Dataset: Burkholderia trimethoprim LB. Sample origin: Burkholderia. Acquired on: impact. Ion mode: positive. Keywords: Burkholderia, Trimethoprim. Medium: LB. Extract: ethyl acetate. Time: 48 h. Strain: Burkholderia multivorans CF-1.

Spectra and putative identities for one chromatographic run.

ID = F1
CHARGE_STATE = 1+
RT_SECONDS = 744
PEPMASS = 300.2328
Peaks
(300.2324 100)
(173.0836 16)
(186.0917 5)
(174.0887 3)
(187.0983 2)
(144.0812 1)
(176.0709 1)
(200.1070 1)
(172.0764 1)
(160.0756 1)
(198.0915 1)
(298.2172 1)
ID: Ion C20H30NO+, likely [M+H]+ of C20H29NO; structure open. Confidence 0.99.
Peaks: 144.0812: C10H10N+ | 173.0836: C11H11NO+• | 186.0917: C12H12NO+ | 187.0983: C12H13NO+• | 200.1070: C13H14NO+ | 300.2324: precursor
Chance of each structure for C20H29NO [M+H]+: 2-decyl-3-methyl-1H-quinolin-4-one, CCCCCCCCCCc1[nH]c2ccccc2c(=O)c1C (in silico) (0.19) | 2-Undecyl-4(1H)-quinolinone, CCCCCCCCCCCc1cc(=O)c2ccccc2[nH]1 (0.04) | CCCCCCCCCCc1cc(OC)c2ccccc2n1 (0.04) | 2-(6,7-dimethyloctyl)-3-methyl-1H-quinolin-4-one, Cc1c(CCCCCC(C)C(C)C)[nH]c2ccccc2c1=O (0.04) | 1-methyl-2-n-decylquinolin-4(1h)-one, CCCCCCCCCCc1cc(=O)c2ccccc2n1C (0.03) | not listed (0.66)

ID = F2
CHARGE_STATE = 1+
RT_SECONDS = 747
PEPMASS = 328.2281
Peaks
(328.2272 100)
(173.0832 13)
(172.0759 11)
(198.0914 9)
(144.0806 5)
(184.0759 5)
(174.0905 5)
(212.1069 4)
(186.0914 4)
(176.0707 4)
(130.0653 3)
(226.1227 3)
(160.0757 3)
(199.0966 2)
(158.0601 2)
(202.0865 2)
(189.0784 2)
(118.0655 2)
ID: Level 4: C21H29NO2 | [M+H]+.
Peaks: 118.0655: C8H8N+ | 130.0653: C9H8N+ | 144.0806: C10H10N+ | 158.0601: C10H8NO+ | 160.0757: C10H10NO+ | 172.0759: C11H10NO+ | 173.0832: C11H11NO+• | 174.0905: C11H12NO+ | 176.0707: C10H10NO2+ | 184.0759: C12H10NO+ | 186.0914: C12H12NO+ | 189.0784: C11H11NO2+• | 198.0914: C13H12NO+ | 202.0865: C12H12NO2+ | 212.1069: C14H14NO+ | 226.1227: C15H16NO+ | 328.2272: precursor

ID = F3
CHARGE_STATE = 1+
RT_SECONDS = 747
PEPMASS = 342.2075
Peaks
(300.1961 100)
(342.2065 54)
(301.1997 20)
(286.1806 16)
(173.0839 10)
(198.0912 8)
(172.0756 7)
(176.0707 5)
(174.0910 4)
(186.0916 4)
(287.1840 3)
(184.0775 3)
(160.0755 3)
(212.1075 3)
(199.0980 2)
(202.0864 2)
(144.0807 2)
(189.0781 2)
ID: Ion formula C21H28NO3+; adduct and structure open. Confidence 0.94.
Peaks: 172.0756: C11H10NO+ | 174.0910: C11H12NO+ | 176.0707: C10H10NO2+ | 186.0916: C12H12NO+ | 198.0912: C13H12NO+ | 286.1806: C18H24NO2+ (C3H4O lost) | 300.1961: C19H26NO2+ (C2H2O lost) | 342.2065: precursor

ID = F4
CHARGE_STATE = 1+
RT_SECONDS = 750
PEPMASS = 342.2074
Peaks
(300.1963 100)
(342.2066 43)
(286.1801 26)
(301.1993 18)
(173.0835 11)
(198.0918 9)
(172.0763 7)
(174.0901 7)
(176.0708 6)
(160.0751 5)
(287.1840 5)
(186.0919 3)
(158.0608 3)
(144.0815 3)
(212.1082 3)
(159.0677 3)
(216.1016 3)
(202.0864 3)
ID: Ion formula C21H28NO3+; adduct and structure open. Confidence 0.94.
Peaks: 160.0751: C10H10NO+ | 172.0763: C11H10NO+ | 173.0835: C11H11NO+• | 176.0708: C10H10NO2+ | 198.0918: C13H12NO+ | 286.1801: C18H24NO2+ (C3H4O lost) | 300.1963: C19H26NO2+ (C2H2O lost) | 342.2066: precursor

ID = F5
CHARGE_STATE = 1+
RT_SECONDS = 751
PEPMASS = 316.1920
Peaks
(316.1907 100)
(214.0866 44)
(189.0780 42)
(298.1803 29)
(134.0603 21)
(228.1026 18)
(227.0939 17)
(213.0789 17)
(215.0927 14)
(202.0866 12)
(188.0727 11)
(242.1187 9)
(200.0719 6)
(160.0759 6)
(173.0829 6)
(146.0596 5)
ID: Ion C19H26NO3+, likely [M+H]+ of C19H25NO3; structure open. Likely class: Quinolines and derivatives. Confidence 0.95.
Peaks: 134.0603: C8H8NO+ | 146.0596: C9H8NO+ | 160.0759: C10H10NO+ | 173.0829: C11H11NO+• | 189.0780: C11H11NO2+• | 200.0719: C12H10NO2+ | 202.0866: C12H12NO2+ | 213.0789: C13H11NO2+• | 214.0866: C13H12NO2+ | 227.0939: C14H13NO2+• | 228.1026: C14H14NO2+ (C5H12O lost) | 242.1187: C15H16NO2+ (C4H10O lost) | 298.1803: C19H24NO2+ (H2O lost) | 316.1907: precursor

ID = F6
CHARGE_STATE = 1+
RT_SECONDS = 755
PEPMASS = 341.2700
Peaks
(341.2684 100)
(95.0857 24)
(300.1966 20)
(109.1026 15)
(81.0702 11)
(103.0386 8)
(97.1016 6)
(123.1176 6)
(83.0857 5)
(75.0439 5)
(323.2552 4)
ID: Ion formula C20H37O4+; adduct and structure open. Confidence 0.99.
Peaks: 75.0439: C3H7O2+ | 81.0702: C6H9+ | 83.0857: C6H11+ | 95.0857: C7H11+ | 97.1016: C7H13+ | 103.0386: C4H7O3+ | 123.1176: C9H15+ | 341.2684: precursor
Chance of each structure for C20H38O5 [M+H-H2O]+: (2-formyloxy-3-hydroxypropyl) hexadecanoate, CCCCCCCCCCCCCCCC(=O)OCC(CO)OC=O (0.07) | (3-formyloxy-2-hydroxypropyl) hexadecanoate, CCCCCCCCCCCCCCCC(=O)OCC(O)COC=O (0.03) | not listed (0.90)

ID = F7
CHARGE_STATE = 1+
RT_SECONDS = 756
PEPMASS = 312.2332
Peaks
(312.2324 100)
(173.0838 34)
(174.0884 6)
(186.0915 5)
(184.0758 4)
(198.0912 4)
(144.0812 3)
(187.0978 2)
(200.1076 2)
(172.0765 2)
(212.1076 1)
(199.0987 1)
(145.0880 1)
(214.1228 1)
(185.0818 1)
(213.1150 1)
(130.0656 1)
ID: [M+H]+ of C21H29NO; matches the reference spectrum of CCCCCCCCC=CCc1[nH]c2ccccc2c(=O)c1C. Branching and double-bond position are not determined by this spectrum.
Peaks: 130.0656: C9H8N+ | 144.0812: C10H10N+ | 172.0765: C11H10NO+ | 173.0838: C11H11NO+• | 184.0758: C12H10NO+ | 186.0915: C12H12NO+ | 198.0912: C13H12NO+ | 200.1076: C13H14NO+ | 212.1076: C14H14NO+ | 214.1228: C14H16NO+ (C7H14 lost) | 312.2324: precursor

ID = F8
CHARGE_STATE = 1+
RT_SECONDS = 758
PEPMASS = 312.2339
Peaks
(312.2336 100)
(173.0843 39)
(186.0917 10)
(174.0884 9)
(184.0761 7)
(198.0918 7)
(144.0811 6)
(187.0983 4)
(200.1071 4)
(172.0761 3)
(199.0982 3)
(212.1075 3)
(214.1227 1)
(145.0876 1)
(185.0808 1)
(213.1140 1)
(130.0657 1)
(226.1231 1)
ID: Level 2: C21H29NO | [M+H]+ | C(=CCc1[nH]c2ccccc2c(=O)c1C)CCCCCCCC Chain isomers are possible.
Peaks: 130.0657: C9H8N+ | 144.0811: C10H10N+ | 172.0761: C11H10NO+ | 173.0843: C11H11NO+• | 184.0761: C12H10NO+ | 186.0917: C12H12NO+ | 198.0918: C13H12NO+ | 200.1071: C13H14NO+ | 212.1075: C14H14NO+ | 214.1227: C14H16NO+ (C7H14 lost) | 312.2336: precursor

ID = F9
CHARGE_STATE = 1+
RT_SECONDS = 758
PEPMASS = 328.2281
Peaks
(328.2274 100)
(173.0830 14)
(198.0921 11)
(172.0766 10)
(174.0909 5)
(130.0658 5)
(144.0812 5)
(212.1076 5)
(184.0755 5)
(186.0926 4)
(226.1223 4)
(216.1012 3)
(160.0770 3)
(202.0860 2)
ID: Level 4: C21H29NO2 | [M+H]+.
Peaks: 130.0658: C9H8N+ | 144.0812: C10H10N+ | 160.0770: C10H10NO+ | 172.0766: C11H10NO+ | 173.0830: C11H11NO+• | 174.0909: C11H12NO+ | 184.0755: C12H10NO+ | 186.0926: C12H12NO+ | 198.0921: C13H12NO+ | 202.0860: C12H12NO2+ | 212.1076: C14H14NO+ | 216.1012: C13H14NO2+ | 226.1223: C15H16NO+ | 328.2274: precursor

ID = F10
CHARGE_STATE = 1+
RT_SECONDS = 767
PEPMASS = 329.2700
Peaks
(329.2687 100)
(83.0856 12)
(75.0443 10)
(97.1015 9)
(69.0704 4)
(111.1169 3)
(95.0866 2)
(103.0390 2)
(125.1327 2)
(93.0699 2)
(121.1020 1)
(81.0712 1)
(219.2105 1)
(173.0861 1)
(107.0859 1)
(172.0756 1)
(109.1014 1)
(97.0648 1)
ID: Ion formula C19H37O4+; adduct and structure open. Confidence 0.99.
Peaks: 69.0704: C5H9+ | 75.0443: C3H7O2+ | 81.0712: C6H9+ | 83.0856: C6H11+ | 93.0699: C7H9+ | 95.0866: C7H11+ | 97.0648: C6H9O+ | 97.1015: C7H13+ | 103.0390: C4H7O3+ | 107.0859: C8H11+ | 109.1014: C8H13+ | 111.1169: C8H15+ | 121.1020: C9H13+ | 125.1327: C9H17+ | 219.2105: C16H27+ | 329.2687: precursor

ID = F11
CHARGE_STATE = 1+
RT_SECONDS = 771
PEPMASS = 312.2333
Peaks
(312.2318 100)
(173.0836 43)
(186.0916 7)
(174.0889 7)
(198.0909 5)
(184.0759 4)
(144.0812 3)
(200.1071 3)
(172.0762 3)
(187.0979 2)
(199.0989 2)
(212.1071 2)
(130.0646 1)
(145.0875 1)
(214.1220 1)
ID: Level 2: C21H29NO | [M+H]+ | CCCCCCCCC=CCc1[nH]c2ccccc2c(=O)c1C Chain, branch and double-bond positions are not determined.
Peaks: 130.0646: C9H8N+ | 144.0812: C10H10N+ | 172.0762: C11H10NO+ | 173.0836: C11H11NO+• | 184.0759: C12H10NO+ | 186.0916: C12H12NO+ | 198.0909: C13H12NO+ | 200.1071: C13H14NO+ | 212.1071: C14H14NO+ | 214.1220: C14H16NO+ (C7H14 lost) | 312.2318: precursor

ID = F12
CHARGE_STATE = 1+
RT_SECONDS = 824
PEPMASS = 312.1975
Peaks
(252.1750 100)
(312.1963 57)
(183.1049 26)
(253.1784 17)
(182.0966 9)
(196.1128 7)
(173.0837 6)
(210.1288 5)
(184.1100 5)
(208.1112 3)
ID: Ion formula C20H26NO2+; adduct and structure open. Confidence 0.96.
Peaks: 182.0966: C13H12N+ | 183.1049: C13H13N+• | 196.1128: C14H14N+ | 210.1288: C15H16N+ | 252.1750: C18H22N+ (C2H4O2 lost) | 312.1963: precursor

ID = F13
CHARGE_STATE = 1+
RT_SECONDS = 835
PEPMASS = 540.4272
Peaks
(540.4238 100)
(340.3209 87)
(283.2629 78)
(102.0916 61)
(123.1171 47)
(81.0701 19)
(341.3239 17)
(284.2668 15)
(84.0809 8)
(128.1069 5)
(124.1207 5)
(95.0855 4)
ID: Ion C31H58NO6+, likely [M+H]+ of C31H57NO6; structure open. Confidence 0.95.
Peaks: 81.0701: C6H9+ | 84.0809: C5H10N+ | 95.0855: C7H11+ | 102.0916: C5H12NO+ | 123.1171: C9H15+ | 128.1069: C7H14NO+ | 283.2629: C18H35O2+ | 340.3209: C21H42NO2+ | 540.4238: precursor
Chance of each structure for C31H57NO6 [M+H]+: CCCCCCCCCCCCCCCC(=O)OCCN1C(C)(C)CC(OC(=O)CCC(=O)O)CC1(C)C (in silico) (0.23) | not listed (0.77)

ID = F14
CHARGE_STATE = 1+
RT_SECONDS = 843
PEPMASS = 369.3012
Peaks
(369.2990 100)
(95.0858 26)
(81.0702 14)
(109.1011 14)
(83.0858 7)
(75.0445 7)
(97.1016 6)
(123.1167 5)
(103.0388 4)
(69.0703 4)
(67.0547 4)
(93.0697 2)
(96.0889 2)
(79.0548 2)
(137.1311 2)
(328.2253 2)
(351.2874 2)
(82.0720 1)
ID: Ion formula C22H41O4+; adduct and structure open. Confidence 0.98.
Peaks: 67.0547: C5H7+ | 69.0703: C5H9+ | 75.0445: C3H7O2+ | 79.0548: C6H7+ | 81.0702: C6H9+ | 83.0858: C6H11+ | 93.0697: C7H9+ | 95.0858: C7H11+ | 97.1016: C7H13+ | 103.0388: C4H7O3+ | 109.1011: C8H13+ | 123.1167: C9H15+ | 369.2990: precursor

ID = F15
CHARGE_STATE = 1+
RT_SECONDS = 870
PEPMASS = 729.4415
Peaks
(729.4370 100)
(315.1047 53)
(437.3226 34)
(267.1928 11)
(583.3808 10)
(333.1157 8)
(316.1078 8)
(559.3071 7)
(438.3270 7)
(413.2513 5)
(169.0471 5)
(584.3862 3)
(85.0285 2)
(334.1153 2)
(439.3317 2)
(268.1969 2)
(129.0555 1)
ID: Ion C36H66NaO13+, likely [M+Na]+ of C36H66O13; structure open. Confidence 0.98.
Peaks: 85.0285: C4H5O2+ | 169.0471: C6H10NaO4+ | 267.1928: C14H28NaO3+ | 315.1047: C12H20NaO8+ | 333.1157: C12H22NaO9+ | 437.3226: C24H46NaO5+ | 559.3071: C26H48NaO11+ | 583.3808: C30H56NaO9+ | 729.4370: precursor
Chance of each structure for C36H66O13 [M+Na]+: CCCCCCCCCCCC(CC(=O)OC(CCCCCCC)CC(=O)O)OC1OC(C)C(O)C(O)C1OC1OC(C)C(O)C(O)C1O (in silico) (0.19) | not listed (0.81)

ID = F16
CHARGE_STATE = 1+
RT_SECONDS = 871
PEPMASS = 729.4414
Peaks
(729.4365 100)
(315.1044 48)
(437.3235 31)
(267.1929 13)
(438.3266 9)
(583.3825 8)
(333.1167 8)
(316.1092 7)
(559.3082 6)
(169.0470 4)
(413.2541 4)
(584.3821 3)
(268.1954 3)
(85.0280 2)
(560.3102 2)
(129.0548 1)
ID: Ion C36H66NaO13+, likely [M+Na]+ of C36H66O13; structure open. Confidence 0.98.
Peaks: 85.0280: C4H5O2+ | 169.0470: C6H10NaO4+ | 267.1929: C14H28NaO3+ | 437.3235: C24H46NaO5+ | 559.3082: C26H48NaO11+ | 583.3825: C30H56NaO9+ | 729.4365: precursor
Chance of each structure for C36H66O13 [M+Na]+: CCCCCCCCCCCC(CC(=O)OC(CCCCCCC)CC(=O)O)OC1OC(C)C(O)C(O)C1OC1OC(C)C(O)C(O)C1O (in silico) (0.19) | not listed (0.81)

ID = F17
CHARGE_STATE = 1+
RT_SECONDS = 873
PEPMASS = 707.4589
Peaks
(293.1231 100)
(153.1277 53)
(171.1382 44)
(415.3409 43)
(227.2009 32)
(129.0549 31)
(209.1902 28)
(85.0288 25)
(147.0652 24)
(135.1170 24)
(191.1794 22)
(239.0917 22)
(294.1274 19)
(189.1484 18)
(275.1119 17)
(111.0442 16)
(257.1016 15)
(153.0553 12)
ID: Ion C36H67O13+, likely [M+H]+ of C36H66O13; structure open. Confidence 1.00.
Peaks: 85.0288: C4H5O2+ | 111.0442: C6H7O2+ | 129.0549: C6H9O3+ | 135.1170: C10H15+ | 147.0652: C6H11O4+ | 153.0553: C8H9O3+ | 153.1277: C10H17O+ | 171.1382: C10H19O2+ | 189.1484: C10H21O3+ | 191.1794: C14H23+ | 209.1902: C14H25O+ | 227.2009: C14H27O2+ | 239.0917: C12H15O5+ | 257.1016: C12H17O6+ | 275.1119: C12H19O7+ | 293.1231: C12H21O8+ | 415.3409: C24H47O5+
Chance of each structure for C36H66O13 [M+H]+: CCCCCCCCCCCC(CC(=O)OC(CCCCCCC)CC(=O)O)OC1OC(C)C(O)C(O)C1OC1OC(C)C(O)C(O)C1O (in silico) (0.09) | CCCCCCCCCCCC(CC(=O)O)OC(=O)CC(CCCCCCC)OC1OC(C)C(O)C(O)C1OC1OC(C)C(O)C(O)C1O (in silico) (0.05) | not listed (0.86)

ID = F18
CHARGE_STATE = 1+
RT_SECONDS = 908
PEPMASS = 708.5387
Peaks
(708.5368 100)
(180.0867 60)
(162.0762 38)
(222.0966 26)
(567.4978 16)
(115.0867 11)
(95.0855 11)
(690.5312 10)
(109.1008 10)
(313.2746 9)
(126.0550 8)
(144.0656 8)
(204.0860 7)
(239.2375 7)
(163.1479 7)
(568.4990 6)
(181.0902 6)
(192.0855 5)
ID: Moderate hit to Bacteriohopanetetrol carbapseudopentose ether, CC(CCC(O)C(O)C(O)COC1C(N)C(O)C(O)C1(O)CO)C1CCC2(C)C1CCC1(C)C2CCC2C3(C)CCCC(C)(C)C3CCC21C; C41H73NO8 as [M+H]+. The formula is firmer than the structure.
Peaks: 95.0855: C7H11+ | 109.1008: C8H13+ | 126.0550: C6H8NO2+ | 144.0656: C6H10NO3+ | 162.0762: C6H12NO4+ | 163.1479: C12H19+ | 180.0867: C6H14NO5+ | 204.0860: C8H14NO5+ | 222.0966: C8H16NO6+ | 690.5312: C41H72NO7+ (H2O lost) | 708.5368: precursor

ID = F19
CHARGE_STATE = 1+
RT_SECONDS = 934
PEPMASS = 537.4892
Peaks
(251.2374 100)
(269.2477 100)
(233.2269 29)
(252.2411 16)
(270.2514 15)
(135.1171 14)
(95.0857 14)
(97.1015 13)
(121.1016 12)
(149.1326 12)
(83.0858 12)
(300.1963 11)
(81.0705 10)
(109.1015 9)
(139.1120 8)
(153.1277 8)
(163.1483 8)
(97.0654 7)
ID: Ion formula C34H65O4+; adduct and structure open. Confidence 1.00.
Peaks: 81.0705: C6H9+ | 83.0858: C6H11+ | 95.0857: C7H11+ | 97.0654: C6H9O+ | 97.1015: C7H13+ | 109.1015: C8H13+ | 121.1016: C9H13+ | 135.1171: C10H15+ | 139.1120: C9H15O+ | 149.1326: C11H17+ | 153.1277: C10H17O+ | 163.1483: C12H19+ | 233.2269: C17H29+ | 251.2374: C17H31O+ | 269.2477: C17H33O2+

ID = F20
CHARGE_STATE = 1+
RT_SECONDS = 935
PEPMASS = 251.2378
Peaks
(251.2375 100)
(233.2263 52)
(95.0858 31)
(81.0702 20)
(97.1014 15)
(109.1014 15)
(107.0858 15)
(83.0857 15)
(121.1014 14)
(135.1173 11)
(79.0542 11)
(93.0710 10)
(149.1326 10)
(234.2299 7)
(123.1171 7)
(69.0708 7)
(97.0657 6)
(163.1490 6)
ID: Ion formula C17H31O+; adduct and structure open. Confidence 1.00.
Peaks: 69.0708: C5H9+ | 79.0542: C6H7+ | 81.0702: C6H9+ | 83.0857: C6H11+ | 93.0710: C7H9+ | 95.0858: C7H11+ | 97.0657: C6H9O+ | 97.1014: C7H13+ | 107.0858: C8H11+ | 109.1014: C8H13+ | 121.1014: C9H13+ | 123.1171: C9H15+ | 135.1173: C10H15+ | 149.1326: C11H17+ | 163.1490: C12H19+ (C5H12O lost) | 233.2263: C17H29+ (H2O lost) | 251.2375: precursor

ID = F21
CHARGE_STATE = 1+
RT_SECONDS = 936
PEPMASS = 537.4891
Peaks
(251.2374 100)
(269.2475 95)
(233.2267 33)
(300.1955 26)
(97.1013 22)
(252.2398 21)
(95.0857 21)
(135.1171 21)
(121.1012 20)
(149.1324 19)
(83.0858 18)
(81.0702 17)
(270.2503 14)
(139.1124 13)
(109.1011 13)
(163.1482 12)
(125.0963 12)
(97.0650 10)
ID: Ion formula C34H65O4+; adduct and structure open. Confidence 1.00.
Peaks: 81.0702: C6H9+ | 83.0858: C6H11+ | 95.0857: C7H11+ | 97.0650: C6H9O+ | 97.1013: C7H13+ | 109.1011: C8H13+ | 121.1012: C9H13+ | 125.0963: C8H13O+ | 135.1171: C10H15+ | 139.1124: C9H15O+ | 149.1324: C11H17+ | 163.1482: C12H19+ | 233.2267: C17H29+ | 251.2374: C17H31O+ | 269.2475: C17H33O2+

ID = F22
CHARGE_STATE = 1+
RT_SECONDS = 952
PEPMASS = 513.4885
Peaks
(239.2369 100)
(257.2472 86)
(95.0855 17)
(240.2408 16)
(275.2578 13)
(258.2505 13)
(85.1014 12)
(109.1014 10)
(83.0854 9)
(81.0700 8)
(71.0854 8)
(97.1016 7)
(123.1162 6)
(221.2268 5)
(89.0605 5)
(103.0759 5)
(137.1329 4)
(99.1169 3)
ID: Ion formula C32H65O4+; adduct and structure open. Confidence 1.00.
Peaks: 71.0854: C5H11+ | 81.0700: C6H9+ | 83.0854: C6H11+ | 85.1014: C6H13+ | 95.0855: C7H11+ | 97.1016: C7H13+ | 103.0759: C5H11O2+ | 109.1014: C8H13+ | 123.1162: C9H15+ | 221.2268: C16H29+ | 239.2369: C16H31O+ | 257.2472: C16H33O2+ | 275.2578: C16H35O3+

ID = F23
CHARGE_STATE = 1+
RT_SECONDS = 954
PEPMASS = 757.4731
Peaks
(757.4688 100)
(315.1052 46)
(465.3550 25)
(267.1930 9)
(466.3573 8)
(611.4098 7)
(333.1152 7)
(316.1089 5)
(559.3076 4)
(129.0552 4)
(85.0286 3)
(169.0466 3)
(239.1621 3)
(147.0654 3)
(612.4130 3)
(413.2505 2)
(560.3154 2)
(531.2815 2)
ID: Ion C38H70NaO13+, likely [M+Na]+ of C38H70O13; structure open. Likely class: Fatty Acyls. Confidence 0.98.
Peaks: 85.0286: C4H5O2+ | 129.0552: C6H9O3+ | 147.0654: C6H11O4+ | 169.0466: C6H10NaO4+ | 239.1621: C12H24NaO3+ | 267.1930: C14H28NaO3+ | 315.1052: C12H20NaO8+ | 559.3076: C26H48NaO11+ | 611.4098: C32H60NaO9+ | 757.4688: precursor
Chance of each structure for C38H70O13 [M+Na]+: CCCCCCCCCCCC(CC(=O)OC(CCCCCCCCC)CC(=O)O)OC1OC(C)C(O)C(O)C1OC1OC(C)C(O)C(O)C1O (in silico) (0.21) | not listed (0.79)

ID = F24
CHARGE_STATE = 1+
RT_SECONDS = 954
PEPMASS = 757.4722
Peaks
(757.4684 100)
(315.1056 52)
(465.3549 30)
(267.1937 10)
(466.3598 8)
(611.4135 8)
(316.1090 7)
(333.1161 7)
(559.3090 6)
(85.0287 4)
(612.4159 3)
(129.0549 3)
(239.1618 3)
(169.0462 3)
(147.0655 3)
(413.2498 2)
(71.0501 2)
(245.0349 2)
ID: Ion C38H70NaO13+, likely [M+Na]+ of C38H70O13; structure open. Confidence 0.98.
Peaks: 85.0287: C4H5O2+ | 129.0549: C6H9O3+ | 147.0655: C6H11O4+ | 239.1618: C12H24NaO3+ | 267.1937: C14H28NaO3+ | 315.1056: C12H20NaO8+ | 333.1161: C12H22NaO9+ | 465.3549: C26H50NaO5+ | 611.4135: C32H60NaO9+ | 757.4684: precursor
Chance of each structure for C38H70O13 [M+Na]+: CCCCCCCCCCCC(CC(=O)OC(CCCCCCCCC)CC(=O)O)OC1OC(C)C(O)C(O)C1OC1OC(C)C(O)C(O)C1O (in silico) (0.21) | not listed (0.79)

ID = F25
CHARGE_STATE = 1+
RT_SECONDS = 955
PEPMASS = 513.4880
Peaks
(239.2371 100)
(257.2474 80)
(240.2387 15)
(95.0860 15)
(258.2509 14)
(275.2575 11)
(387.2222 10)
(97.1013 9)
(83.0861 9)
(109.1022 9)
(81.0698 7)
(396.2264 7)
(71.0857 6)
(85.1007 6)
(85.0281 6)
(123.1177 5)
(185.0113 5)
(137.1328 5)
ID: Ion formula C32H65O4+; adduct and structure open. Confidence 1.00.
Peaks: 71.0857: C5H11+ | 81.0698: C6H9+ | 83.0861: C6H11+ | 85.0281: C4H5O2+ | 85.1007: C6H13+ | 95.0860: C7H11+ | 97.1013: C7H13+ | 109.1022: C8H13+ | 123.1177: C9H15+ | 137.1328: C10H17+ | 239.2371: C16H31O+ | 257.2474: C16H33O2+ | 275.2575: C16H35O3+

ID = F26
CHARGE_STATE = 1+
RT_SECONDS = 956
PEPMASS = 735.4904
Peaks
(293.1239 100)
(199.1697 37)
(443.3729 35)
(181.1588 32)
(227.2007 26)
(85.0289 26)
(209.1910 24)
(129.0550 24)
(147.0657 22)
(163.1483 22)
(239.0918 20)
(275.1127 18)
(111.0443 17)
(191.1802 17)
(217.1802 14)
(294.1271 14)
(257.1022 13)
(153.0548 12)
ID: Ion C38H71O13+, likely [M+H]+ of C38H70O13; structure open. Likely class: Fatty Acyls. Confidence 1.00.
Peaks: 85.0289: C4H5O2+ | 111.0443: C6H7O2+ | 129.0550: C6H9O3+ | 147.0657: C6H11O4+ | 153.0548: C8H9O3+ | 163.1483: C12H19+ | 181.1588: C12H21O+ | 191.1802: C14H23+ | 199.1697: C12H23O2+ | 209.1910: C14H25O+ | 217.1802: C12H25O3+ | 227.2007: C14H27O2+ | 239.0918: C12H15O5+ | 257.1022: C12H17O6+ | 275.1127: C12H19O7+ | 293.1239: C12H21O8+ | 443.3729: C26H51O5+
Chance of each structure for C38H70O13 [M+H]+: CCCCCCCCCCCC(CC(=O)OC(CCCCCCCCC)CC(=O)O)OC1OC(C)C(O)C(O)C1OC1OC(C)C(O)C(O)C1O (in silico) (0.12) | CCCCCCCCCCCC(CC(=O)O)OC(=O)CC(CCCCCCCCC)OC1OC(C)C(O)C(O)C1OC1OC(C)C(O)C(O)C1O (in silico) (0.06) | not listed (0.82)

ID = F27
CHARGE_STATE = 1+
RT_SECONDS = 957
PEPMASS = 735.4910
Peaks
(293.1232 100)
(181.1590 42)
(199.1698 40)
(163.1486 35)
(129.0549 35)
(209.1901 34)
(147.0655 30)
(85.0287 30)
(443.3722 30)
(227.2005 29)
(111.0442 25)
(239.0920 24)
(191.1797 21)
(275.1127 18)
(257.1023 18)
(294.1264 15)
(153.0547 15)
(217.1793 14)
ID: Ion C38H71O13+, likely [M+H]+ of C38H70O13; structure open. Confidence 1.00.
Peaks: 85.0287: C4H5O2+ | 111.0442: C6H7O2+ | 129.0549: C6H9O3+ | 147.0655: C6H11O4+ | 153.0547: C8H9O3+ | 163.1486: C12H19+ | 181.1590: C12H21O+ | 191.1797: C14H23+ | 199.1698: C12H23O2+ | 209.1901: C14H25O+ | 217.1793: C12H25O3+ | 227.2005: C14H27O2+ | 239.0920: C12H15O5+ | 257.1023: C12H17O6+ | 275.1127: C12H19O7+ | 293.1232: C12H21O8+ | 443.3722: C26H51O5+
Chance of each structure for C38H70O13 [M+H]+: CCCCCCCCCCCC(CC(=O)OC(CCCCCCCCC)CC(=O)O)OC1OC(C)C(O)C(O)C1OC1OC(C)C(O)C(O)C1O (in silico) (0.12) | CCCCCCCCCCCC(CC(=O)O)OC(=O)CC(CCCCCCCCC)OC1OC(C)C(O)C(O)C1OC1OC(C)C(O)C(O)C1O (in silico) (0.06) | not listed (0.82)

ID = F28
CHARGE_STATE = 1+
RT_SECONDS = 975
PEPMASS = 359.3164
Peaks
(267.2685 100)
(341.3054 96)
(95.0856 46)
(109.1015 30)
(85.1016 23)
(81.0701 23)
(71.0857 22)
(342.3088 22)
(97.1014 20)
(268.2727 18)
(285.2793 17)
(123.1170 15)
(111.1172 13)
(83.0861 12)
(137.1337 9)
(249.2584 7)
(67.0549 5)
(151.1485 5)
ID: Level 3: C21H42O4 | [M+H]+ | MG 18:0 or isomer.
Peaks: 67.0549: C5H7+ | 71.0857: C5H11+ | 81.0701: C6H9+ | 83.0861: C6H11+ | 85.1016: C6H13+ | 95.0856: C7H11+ | 97.1014: C7H13+ | 109.1015: C8H13+ | 111.1172: C8H15+ | 123.1170: C9H15+ | 137.1337: C10H17+ | 151.1485: C11H19+ | 249.2584: C18H33+ | 267.2685: C18H35O+ (C3H8O3 lost) | 285.2793: C18H37O2+ (C3H6O2 lost) | 341.3054: C21H41O3+ (H2O lost)

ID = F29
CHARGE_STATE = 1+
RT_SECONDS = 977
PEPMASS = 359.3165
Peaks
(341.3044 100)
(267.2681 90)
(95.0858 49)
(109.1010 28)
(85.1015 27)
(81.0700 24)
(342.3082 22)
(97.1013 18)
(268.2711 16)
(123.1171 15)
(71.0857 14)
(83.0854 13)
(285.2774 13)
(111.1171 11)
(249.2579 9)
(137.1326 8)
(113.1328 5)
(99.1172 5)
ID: [M+H]+ of C21H42O4. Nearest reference: MG 18:0; the fit is partial.
Peaks: 71.0857: C5H11+ | 81.0700: C6H9+ | 83.0854: C6H11+ | 85.1015: C6H13+ | 95.0858: C7H11+ | 97.1013: C7H13+ | 99.1172: C7H15+ | 109.1010: C8H13+ | 111.1171: C8H15+ | 123.1171: C9H15+ | 137.1326: C10H17+ | 249.2579: C18H33+ | 267.2681: C18H35O+ (C3H8O3 lost) | 285.2774: C18H37O2+ (C3H6O2 lost) | 341.3044: C21H41O3+ (H2O lost)
